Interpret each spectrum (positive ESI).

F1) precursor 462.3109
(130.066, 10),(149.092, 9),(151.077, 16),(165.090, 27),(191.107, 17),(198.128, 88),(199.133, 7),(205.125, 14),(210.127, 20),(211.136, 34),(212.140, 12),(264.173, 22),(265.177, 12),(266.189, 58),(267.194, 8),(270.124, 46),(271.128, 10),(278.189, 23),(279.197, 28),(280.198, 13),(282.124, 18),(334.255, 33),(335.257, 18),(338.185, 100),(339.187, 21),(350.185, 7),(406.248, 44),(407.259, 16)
Tentative: echinulin (C29H39N3O2, [M+H]+), C=CC(C)(C)c1[nH]c2c(CC=C(C)C)cc(CC=C(C)C)cc2c1CC1NC(=O)C(C)NC1=O, or a close isomer. Compound class: Organic acids and derivatives / Carboxylic acids and derivatives. Observed at 8.6 min.
Fragment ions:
  198.128 C14H16N+
  210.127 C15H16N+
  211.136 C15H17N+•
  264.173 C19H22N+
  265.177 C14H23N3O2+•
  266.189 C19H24N+
  270.124 C15H16N3O2+
  278.189 C20H24N+
  279.197 C20H25N+•
  282.124 C16H16N3O2+
  335.257 C19H33N3O2+•
  338.185 C20H24N3O2+
  350.185 C21H24N3O2+
  406.248 C25H32N3O2+ loss of C4H8

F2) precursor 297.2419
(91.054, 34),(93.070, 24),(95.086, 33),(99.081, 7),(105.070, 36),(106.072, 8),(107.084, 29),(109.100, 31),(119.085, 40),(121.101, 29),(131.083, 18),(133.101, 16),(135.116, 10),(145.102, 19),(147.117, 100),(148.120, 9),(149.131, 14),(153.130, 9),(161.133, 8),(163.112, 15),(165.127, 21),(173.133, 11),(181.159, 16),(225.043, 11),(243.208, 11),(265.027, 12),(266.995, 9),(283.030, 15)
Ion formula C18H33O3+; adduct and structure open. Confidence 1.00. Observed at 8.7 min.
Fragment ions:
  91.054 C7H7+
  93.070 C7H9+
  95.086 C7H11+
  105.070 C8H9+
  109.100 C8H13+
  119.085 C9H11+
  121.101 C9H13+
  133.101 C10H13+
  135.116 C10H15+
  145.102 C11H13+
  147.117 C11H15+
  149.131 C11H17+
  161.133 C12H17+
  163.112 C11H15O+
  165.127 C11H17O+
  181.159 C12H21O+

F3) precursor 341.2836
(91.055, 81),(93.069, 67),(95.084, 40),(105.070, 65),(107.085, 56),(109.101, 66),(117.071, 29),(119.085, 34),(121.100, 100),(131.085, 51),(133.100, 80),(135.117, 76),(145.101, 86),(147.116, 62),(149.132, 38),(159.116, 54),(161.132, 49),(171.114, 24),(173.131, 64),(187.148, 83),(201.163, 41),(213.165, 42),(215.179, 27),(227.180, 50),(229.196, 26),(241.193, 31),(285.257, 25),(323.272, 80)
Ion formula C24H37O+; adduct and structure open. Class: Steroids and steroid derivatives. Confidence 1.00. Observed at 8.9 min.
Fragment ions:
  93.069 C7H9+
  105.070 C8H9+
  107.085 C8H11+
  109.101 C8H13+
  119.085 C9H11+
  121.100 C9H13+
  131.085 C10H11+
  133.100 C10H13+
  135.117 C10H15+
  145.101 C11H13+
  147.116 C11H15+
  149.132 C11H17+
  159.116 C12H15+
  161.132 C12H17+
  187.148 C14H19+
  201.163 C15H21+
  215.179 C16H23+
  227.180 C17H23+
  285.257 C21H33+ loss of C3H4O
  323.272 C24H35+ loss of H2O

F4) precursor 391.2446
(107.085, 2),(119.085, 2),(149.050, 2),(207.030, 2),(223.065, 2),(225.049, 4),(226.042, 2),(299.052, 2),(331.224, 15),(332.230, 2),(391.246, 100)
Ion formula C21H36NaO5+; adduct and structure open. Confidence 0.95. Observed at 8.9 min.
Fragment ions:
  107.085 C8H11+
  119.085 C9H11+
  331.224 C19H32NaO3+ loss of C2H4O2
  391.246 precursor

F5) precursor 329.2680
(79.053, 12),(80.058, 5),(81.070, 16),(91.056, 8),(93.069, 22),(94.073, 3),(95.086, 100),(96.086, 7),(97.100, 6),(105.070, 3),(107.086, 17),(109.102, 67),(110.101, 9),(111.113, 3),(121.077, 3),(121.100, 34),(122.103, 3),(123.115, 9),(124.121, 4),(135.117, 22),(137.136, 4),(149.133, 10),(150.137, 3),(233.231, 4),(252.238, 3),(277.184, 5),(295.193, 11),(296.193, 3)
Ion formula C19H37O4+; adduct and structure open. This ion alone may not settle the call. Confidence 0.95. Observed at 8.9 min.
Fragment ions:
  79.053 C6H7+
  81.070 C6H9+
  93.069 C7H9+
  95.086 C7H11+
  97.100 C7H13+
  107.086 C8H11+
  109.102 C8H13+
  121.100 C9H13+
  135.117 C10H15+
  149.133 C11H17+

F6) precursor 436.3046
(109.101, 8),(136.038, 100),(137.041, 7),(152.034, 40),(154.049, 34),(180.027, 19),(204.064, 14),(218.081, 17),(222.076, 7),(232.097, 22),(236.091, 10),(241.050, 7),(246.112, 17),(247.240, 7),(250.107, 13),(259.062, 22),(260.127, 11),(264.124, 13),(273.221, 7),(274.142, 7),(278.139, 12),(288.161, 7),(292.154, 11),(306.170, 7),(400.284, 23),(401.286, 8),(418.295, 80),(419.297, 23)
Ion formula C25H42NO5+; adduct and structure open. Class: Benzene and substituted derivatives. Confidence 1.00. Observed at 9.0 min.
Fragment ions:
  109.101 C8H13+
  136.038 C7H6NO2+
  152.034 C7H6NO3+
  154.049 C7H8NO3+
  204.064 C11H10NO3+
  218.081 C12H12NO3+
  222.076 C11H12NO4+
  232.097 C13H14NO3+
  236.091 C12H14NO4+
  247.240 C18H31+
  250.107 C13H16NO4+
  273.221 C19H29O+
  278.139 C15H20NO4+
  292.154 C16H22NO4+
  306.170 C17H24NO4+
  400.284 C25H38NO3+ loss of 2 H2O
  418.295 C25H40NO4+ loss of H2O

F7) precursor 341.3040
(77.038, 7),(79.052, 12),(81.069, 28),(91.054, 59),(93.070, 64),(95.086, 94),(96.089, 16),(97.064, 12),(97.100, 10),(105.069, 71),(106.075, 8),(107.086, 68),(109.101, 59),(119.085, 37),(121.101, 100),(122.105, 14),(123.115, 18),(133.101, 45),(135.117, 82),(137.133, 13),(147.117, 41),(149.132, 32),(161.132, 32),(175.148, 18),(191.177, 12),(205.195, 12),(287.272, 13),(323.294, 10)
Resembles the [M+H]+ spectrum of heptadeca-6,16-diene-1,2,4-triol (C=CCCCCCCCCC=CCC(O)CC(O)CO, m/z 285.2424); the precursor differs by +C4H8. Formula C21H40O3, [M+H]+. Treat the relationship as a lead only. Observed at 9.3 min.
Fragment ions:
  77.038 C6H5+
  81.069 C6H9+
  91.054 C7H7+
  93.070 C7H9+
  95.086 C7H11+
  105.069 C8H9+
  107.086 C8H11+
  109.101 C8H13+
  119.085 C9H11+
  121.101 C9H13+
  133.101 C10H13+
  135.117 C10H15+
  147.117 C11H15+
  149.132 C11H17+
  161.132 C12H17+
  175.148 C13H19+
  287.272 C21H35+ loss of 3 H2O
  323.294 C21H39O2+ loss of H2O

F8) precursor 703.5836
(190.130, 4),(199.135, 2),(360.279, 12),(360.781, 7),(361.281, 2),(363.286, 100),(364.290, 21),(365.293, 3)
Ion formula C42H80NaO6+; adduct and structure open. This ion alone may not settle the call. Confidence 0.96. Observed at 9.3 min.
Fragment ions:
  363.286 C21H40NaO3+

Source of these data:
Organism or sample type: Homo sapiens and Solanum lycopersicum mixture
Acquired on: maXis
Preparation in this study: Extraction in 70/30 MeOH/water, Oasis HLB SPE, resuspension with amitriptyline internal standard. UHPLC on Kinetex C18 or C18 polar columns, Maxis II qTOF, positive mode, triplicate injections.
This injection: serum percent: 25; extract: 70/30 methanol/water, SPE Oasis HLB; material: mixture of human serum (NIST SRM 1950), human fecal extracts and tomato seedling extract
Dataset: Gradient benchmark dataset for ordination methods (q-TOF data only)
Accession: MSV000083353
